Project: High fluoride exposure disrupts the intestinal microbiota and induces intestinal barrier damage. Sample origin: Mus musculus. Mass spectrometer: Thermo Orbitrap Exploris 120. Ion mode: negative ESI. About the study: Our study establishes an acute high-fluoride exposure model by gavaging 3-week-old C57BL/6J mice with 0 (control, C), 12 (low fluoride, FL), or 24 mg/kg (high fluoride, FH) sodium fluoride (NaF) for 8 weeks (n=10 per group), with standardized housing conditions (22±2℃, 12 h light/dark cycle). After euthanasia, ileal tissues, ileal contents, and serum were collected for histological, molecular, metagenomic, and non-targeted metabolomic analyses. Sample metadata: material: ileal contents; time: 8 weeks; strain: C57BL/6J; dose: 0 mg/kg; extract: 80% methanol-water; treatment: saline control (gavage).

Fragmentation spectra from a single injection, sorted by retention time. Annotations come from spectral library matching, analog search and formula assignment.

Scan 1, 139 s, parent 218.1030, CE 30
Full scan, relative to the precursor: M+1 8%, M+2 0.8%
mz: 71.0137 intensity: 10 label: C3H3O2-; mz: 88.0402 intensity: 100 label: C3H6NO2-; mz: 127.8700 intensity: 15; mz: 146.0820 intensity: 58 label: C6H12NO3- (*NC(=O)C(O)C(C)(C)CO); mz: 218.1030 intensity: 37 label: C9H16NO5- precursor
ID: pantothenic acid, CC(C)(CO)C(O)C(=O)NCCC(=O)O; C9H17NO5, [M-H]-. No standard was run. (p = 0.97).
Ranked candidates for C9H17NO5 [M-H]-: pantothenic acid, CC(C)(CO)C(O)C(=O)NCCC(=O)O (0.97) | other (0.03)

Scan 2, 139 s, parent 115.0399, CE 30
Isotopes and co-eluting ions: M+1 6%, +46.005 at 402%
mz: 59.0138 intensity: 27 label: C2H3O2- loss of C3H4O; mz: 71.0136 intensity: 9 label: C3H3O2- loss of C2H4O; mz: 71.0503 intensity: 21 label: C4H7O- loss of CO2; mz: 74.0245 intensity: 12; mz: 115.0398 intensity: 100 label: C5H7O3- precursor
ID: Ion formula C5H7O3-; adduct and structure open. (p = 1.00)

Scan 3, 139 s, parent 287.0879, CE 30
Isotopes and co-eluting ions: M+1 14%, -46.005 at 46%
mz: 125.8728 intensity: 49; mz: 187.1088 intensity: 73 label: C8H15N2O3- loss of C3O4; mz: 197.8032 intensity: 67; mz: 227.1036 intensity: 25; mz: 241.0821 intensity: 100 label: C10H13N2O5- loss of CH2O2; mz: 259.0375 intensity: 25; mz: 269.1134 intensity: 47
ID: Ion formula C11H15N2O7-; adduct and structure open. (p = 0.96)

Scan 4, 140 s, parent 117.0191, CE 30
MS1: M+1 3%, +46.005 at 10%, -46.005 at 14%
mz: 59.0136 intensity: 14 label: C2H3O2- loss of C2H2O2; mz: 71.0140 intensity: 4 label: C3H3O2- loss of CH2O2; mz: 71.0500 intensity: 8; mz: 73.0294 intensity: 100 label: C3H5O2- loss of CO2; mz: 74.0247 intensity: 7; mz: 99.0089 intensity: 14 label: C4H3O3- loss of H2O; mz: 117.0191 intensity: 86 label: C4H5O4- precursor
ID: Ion formula C4H5O4-; adduct and structure open. (p = 1.00)

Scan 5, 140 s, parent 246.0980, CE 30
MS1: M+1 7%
mz: 74.0247 intensity: 62 label: C2H4NO2-; mz: 109.0663 intensity: 5 label: C7H9O-; mz: 116.0350 intensity: 100 label: C4H6NO3-; mz: 127.0759 intensity: 9 label: C7H11O2-; mz: 129.0552 intensity: 6 label: C6H9O3-; mz: 228.0873 intensity: 20 label: C10H14NO5- loss of H2O; mz: 246.0978 intensity: 36 label: C10H16NO6- precursor
ID: Likely formula C10H17NO6 ([M-H]-, ion C10H16NO6-). (p = 1.00).
Ranked candidates for C10H17NO6 [M-H]-: O=C(O)CCCCC(O)CC(=O)NCC(=O)O (in silico) (0.21) | other (0.79)

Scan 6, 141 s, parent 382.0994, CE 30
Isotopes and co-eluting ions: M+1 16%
mz: 71.0138 intensity: 6; mz: 115.0034 intensity: 28 label: C4H3O4- (*C(CC(=O)O)C(=O)O); mz: 134.0470 intensity: 37 label: C5H4N5- deprotonated adenine; mz: 206.0433 intensity: 5; mz: 206.0679 intensity: 100 label: C8H8N5O2-; mz: 250.0568 intensity: 13; mz: 266.0892 intensity: 10 label: C10H12N5O4- (*Nc1ncnc2c1ncn2C1OC(CO)C(O)C1O); mz: 382.0995 intensity: 29 label: C14H16N5O8- precursor
ID: S-N6-succinyladenosine, C14H17N5O8, [M-H]-, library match (level 2). SMILES O=C(O)CC(Nc1ncnc2c1ncn2C1OC(CO)C(O)C1O)C(=O)O Isomers are not excluded.

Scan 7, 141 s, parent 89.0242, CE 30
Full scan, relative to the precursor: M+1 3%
mz: 41.0033 intensity: 1 label: C2HO- loss of CH4O2; mz: 43.0189 intensity: 14 label: C2H3O- loss of CH2O2; mz: 59.0137 intensity: 2 label: C2H3O2- loss of CH2O; mz: 60.9930 intensity: 5 label: CHO3- loss of C2H4; mz: 71.0137 intensity: 1 label: C3H3O2- loss of H2O; mz: 87.0084 intensity: 1; mz: 89.0242 intensity: 100 label: C3H5O3- precursor
ID: Ion formula C3H5O3-; adduct and structure open. Possibly formed in the source. (p = 1.00)

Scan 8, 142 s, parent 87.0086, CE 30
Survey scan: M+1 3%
mz: 41.0032 intensity: 2 label: C2HO- loss of CH2O2; mz: 43.0189 intensity: 9 label: C2H3O- loss of CO2; mz: 67.9632 intensity: 1; mz: 87.0086 intensity: 100 label: C3H3O3- precursor
ID: Ion formula C3H3O3-; adduct and structure open. (p = 1.00)

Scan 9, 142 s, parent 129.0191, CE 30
mz: 44.9981 intensity: 21 label: CHO2- loss of C4H4O2; mz: 57.0344 intensity: 7 label: C3H5O- loss of C2O3; mz: 59.0135 intensity: 5 label: C2H3O2- loss of C3H2O2; mz: 73.0293 intensity: 5 label: C3H5O2- loss of C2O2; mz: 85.0294 intensity: 100 label: C4H5O2- loss of CO2; mz: 88.0402 intensity: 9; mz: 101.0242 intensity: 20 label: C4H5O3- loss of CO; mz: 129.0192 intensity: 71 label: C5H5O4- precursor
ID: Likely formula C5H6O4 ([M-H]-, ion C5H5O4-). (p = 0.96).
Ranked candidates for C5H6O4 [M-H]-: Citraconic acid, CC(=CC(=O)O)C(=O)O (0.33) | 2-methyl-3,4-dioxobutanoic acid, CC(C(=O)O)C(=O)C=O (0.07) | O=C1CCC(C(=O)O)O1 (0.04) | 2,5-dioxopentanoic acid, O=CCCC(=O)C(=O)O (0.04) | other (0.52)

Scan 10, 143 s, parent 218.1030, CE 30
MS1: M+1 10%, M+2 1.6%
mz: 71.0138 intensity: 12 label: C3H3O2-; mz: 88.0403 intensity: 100 label: C3H6NO2-; mz: 127.8701 intensity: 79; mz: 146.0820 intensity: 60 label: C6H12NO3- (*NC(=O)C(O)C(C)(C)CO); mz: 218.1030 intensity: 39 label: C9H16NO5- precursor
ID: pantothenic acid, CC(C)(CO)C(O)C(=O)NCCC(=O)O; C9H17NO5, [M-H]-. No standard was run. (p = 0.94).
Ranked candidates for C9H17NO5 [M-H]-: pantothenic acid, CC(C)(CO)C(O)C(=O)NCCC(=O)O (0.94) | other (0.06)

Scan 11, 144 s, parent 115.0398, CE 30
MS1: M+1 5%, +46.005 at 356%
mz: 59.0140 intensity: 8 label: C2H3O2- loss of C3H4O; mz: 71.0503 intensity: 28 label: C4H7O- loss of CO2; mz: 98.0249 intensity: 11; mz: 115.0399 intensity: 100 label: C5H7O3- precursor
ID: Ion formula C5H7O3-; adduct and structure open. (p = 1.00)

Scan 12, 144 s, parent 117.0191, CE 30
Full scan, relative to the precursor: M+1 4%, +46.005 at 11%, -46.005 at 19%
mz: 59.0138 intensity: 9 label: C2H3O2- loss of C2H2O2; mz: 71.0501 intensity: 6; mz: 73.0294 intensity: 100 label: C3H5O2- loss of CO2; mz: 74.0247 intensity: 6; mz: 99.0087 intensity: 16 label: C4H3O3- loss of H2O; mz: 117.0191 intensity: 87 label: C4H5O4- precursor
ID: Ion formula C4H5O4-; adduct and structure open. (p = 1.00)

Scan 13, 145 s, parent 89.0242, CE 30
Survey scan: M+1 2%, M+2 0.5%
mz: 41.0033 intensity: 1 label: C2HO- loss of CH4O2; mz: 43.0189 intensity: 14 label: C2H3O- loss of CH2O2; mz: 59.0138 intensity: 2 label: C2H3O2- loss of CH2O; mz: 60.9930 intensity: 5 label: CHO3- loss of C2H4; mz: 71.0137 intensity: 1 label: C3H3O2- loss of H2O; mz: 87.0087 intensity: 1; mz: 89.0242 intensity: 100 label: C3H5O3- precursor
ID: Ion formula C3H5O3-; adduct and structure open. Possibly formed in the source. (p = 1.00)

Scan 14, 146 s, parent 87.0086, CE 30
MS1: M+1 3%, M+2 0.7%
mz: 41.0032 intensity: 2 label: C2HO- loss of CH2O2; mz: 43.0189 intensity: 8 label: C2H3O- loss of CO2; mz: 44.0140 intensity: 1; mz: 87.0086 intensity: 100 label: C3H3O3- precursor
ID: Ion formula C3H3O3-; adduct and structure open. (p = 1.00)

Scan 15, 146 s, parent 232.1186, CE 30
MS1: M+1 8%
mz: 51.0109 intensity: 5; mz: 74.0246 intensity: 100 label: C2H4NO2-; mz: 116.0351 intensity: 94 label: C4H6NO3-; mz: 129.9362 intensity: 8; mz: 141.9365 intensity: 15; mz: 143.9148 intensity: 8; mz: 143.9515 intensity: 5; mz: 144.9595 intensity: 13; mz: 157.9310 intensity: 14; mz: 175.9415 intensity: 14; mz: 186.9337 intensity: 11; mz: 187.9413 intensity: 7; mz: 208.1532 intensity: 5; mz: 232.1188 intensity: 31 label: C10H18NO5- precursor
ID: Likely formula C10H19NO5 ([M-H]-, ion C10H18NO5-). Likely class: Carboxylic acids and derivatives. (p = 1.00).
Ranked candidates for C10H19NO5 [M-H]-: O=C(O)CNC(=O)CC(O)CCCCCO (in silico) (0.05) | CC(O)CCCC(O)CC(=O)NCC(=O)O (in silico) (0.04) | CCCCC(O)C(O)CC(=O)NCC(=O)O (in silico) (0.03) | other (0.88)

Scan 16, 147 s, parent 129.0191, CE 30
mz: 44.9981 intensity: 31 label: CHO2- loss of C4H4O2; mz: 57.0346 intensity: 6 label: C3H5O- loss of C2O3; mz: 73.0292 intensity: 9 label: C3H5O2- loss of C2O2; mz: 85.0294 intensity: 100 label: C4H5O2- loss of CO2; mz: 88.0401 intensity: 11; mz: 91.0024 intensity: 5; mz: 101.0242 intensity: 22 label: C4H5O3- loss of CO; mz: 129.0192 intensity: 75 label: C5H5O4- precursor
ID: Likely formula C5H6O4 ([M-H]-, ion C5H5O4-). (p = 0.95).
Ranked candidates for C5H6O4 [M-H]-: Citraconic acid, CC(=CC(=O)O)C(=O)O (0.33) | 2-methyl-3,4-dioxobutanoic acid, CC(C(=O)O)C(=O)C=O (0.07) | O=C1CCC(C(=O)O)O1 (0.04) | 2,5-dioxopentanoic acid, O=CCCC(=O)C(=O)O (0.04) | other (0.52)

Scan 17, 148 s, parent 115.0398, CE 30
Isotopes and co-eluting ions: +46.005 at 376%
mz: 41.9986 intensity: 11; mz: 59.0137 intensity: 15 label: C2H3O2- loss of C3H4O; mz: 64.0757 intensity: 7; mz: 71.0502 intensity: 23 label: C4H7O- loss of CO2; mz: 74.0247 intensity: 10; mz: 115.0398 intensity: 100 label: C5H7O3- precursor
ID: Ion formula C5H7O3-; adduct and structure open. (p = 0.99)

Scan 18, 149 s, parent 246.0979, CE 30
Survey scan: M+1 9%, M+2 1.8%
mz: 74.0246 intensity: 56 label: C2H4NO2-; mz: 116.0350 intensity: 100 label: C4H6NO3-; mz: 127.0762 intensity: 8 label: C7H11O2-; mz: 129.0555 intensity: 6 label: C6H9O3-; mz: 153.0552 intensity: 4 label: C8H9O3- loss of C2H7NO3; mz: 228.0873 intensity: 18 label: C10H14NO5- loss of H2O; mz: 246.0978 intensity: 31 label: C10H16NO6- precursor
ID: Likely formula C10H17NO6 ([M-H]-, ion C10H16NO6-). (p = 1.00).
Ranked candidates for C10H17NO6 [M-H]-: O=C(O)CCCCC(O)CC(=O)NCC(=O)O (in silico) (0.21) | other (0.79)

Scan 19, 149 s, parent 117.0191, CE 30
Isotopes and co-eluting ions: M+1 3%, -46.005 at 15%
mz: 59.0138 intensity: 8 label: C2H3O2- loss of C2H2O2; mz: 73.0294 intensity: 100 label: C3H5O2- loss of CO2; mz: 74.0248 intensity: 6; mz: 99.0088 intensity: 10 label: C4H3O3- loss of H2O; mz: 117.0191 intensity: 87 label: C4H5O4- precursor
ID: Ion formula C4H5O4-; adduct and structure open. (p = 1.00)

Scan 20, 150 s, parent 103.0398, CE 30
mz: 44.9981 intensity: 11 label: CHO2- loss of C3H6O; mz: 56.9431 intensity: 6; mz: 57.0344 intensity: 25 label: C3H5O- loss of CH2O2; mz: 58.9589 intensity: 68; mz: 59.0138 intensity: 86 label: C2H3O2- loss of C2H4O; mz: 74.0247 intensity: 10; mz: 103.0399 intensity: 100 label: C4H7O3- precursor
ID: Ion formula C4H7O3-; adduct and structure open. (p = 1.00)

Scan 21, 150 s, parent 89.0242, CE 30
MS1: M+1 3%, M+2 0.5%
mz: 41.0033 intensity: 2 label: C2HO- loss of CH4O2; mz: 43.0189 intensity: 13 label: C2H3O- loss of CH2O2; mz: 59.0137 intensity: 2 label: C2H3O2- loss of CH2O; mz: 60.9930 intensity: 6 label: CHO3- loss of C2H4; mz: 71.0136 intensity: 1 label: C3H3O2- loss of H2O; mz: 87.0086 intensity: 1; mz: 89.0242 intensity: 100 label: C3H5O3- precursor
ID: Ion formula C3H5O3-; adduct and structure open. Possibly formed in the source. (p = 1.00)

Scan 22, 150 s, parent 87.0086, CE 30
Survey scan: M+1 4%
mz: 41.0032 intensity: 2 label: C2HO- loss of CH2O2; mz: 43.0189 intensity: 6 label: C2H3O- loss of CO2; mz: 59.0138 intensity: 1 label: C2H3O2- loss of CO; mz: 87.0086 intensity: 100 label: C3H3O3- precursor
ID: Ion formula C3H3O3-; adduct and structure open. (p = 1.00)
